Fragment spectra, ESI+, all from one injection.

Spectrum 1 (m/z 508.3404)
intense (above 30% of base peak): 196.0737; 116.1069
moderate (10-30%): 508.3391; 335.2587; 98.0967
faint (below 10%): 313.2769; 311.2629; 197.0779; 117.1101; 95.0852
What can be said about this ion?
Fragment formulas: 196.0737 C6H15NO4P+, 116.1069 C6H14NO+, 98.0967 C6H12N+. Ion formula C25H51NO7P+; adduct and structure open. Class: Glycerophospholipids. It comes off at 386 s.
Ranked candidates for C25H50NO7P [M+H]+: CCCCCCCCCCCCCCCC(=O)OCC(O)COP(=O)([O-])OC1CC[N+](C)(C)C1 (in silico) 0.12; other 0.88

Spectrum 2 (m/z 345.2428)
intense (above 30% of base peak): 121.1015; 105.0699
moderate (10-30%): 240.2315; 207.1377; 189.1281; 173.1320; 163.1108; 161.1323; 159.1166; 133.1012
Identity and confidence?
Peaks explained: 121.1015 C9H13+, 105.0699 C8H9+. Ion formula C22H33O3+; adduct and structure open. It comes off at 319 s.

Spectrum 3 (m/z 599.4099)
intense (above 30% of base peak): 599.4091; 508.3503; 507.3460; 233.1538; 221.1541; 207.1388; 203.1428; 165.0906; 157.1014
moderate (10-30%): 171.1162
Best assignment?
Assigned ions: 507.3460 C33H47O4+, 233.1538 C15H21O2+, 221.1541 C14H21O2+, 203.1428 C14H19O+, 165.0906 C10H13O2+, 157.1014 C12H13+. Ion formula C40H55O4+; adduct and structure open. Class: Prenol lipids. It comes off at 351 s.

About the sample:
Organism or sample type: Kyphosus
Mass spectrometer: maXis
Preparation in this study: Digesta homogenized in 50% MeOH/H2O (1:20 w/v), extracted at 4 C, dried, reconstituted with sulfadimethoxine internal standard. Kinetex polar C18 column, water/acetonitrile with 0.1% formic acid, Bruker maXis HD qToF, ESI positive, DDA.
Run details: material: gut digesta; extract: 50% MeOH/H2O; gut section: hindgut; method: polar C18, ESI positive, DDA, maXis HD
Study: Fishgut Samples from Kona June 2019
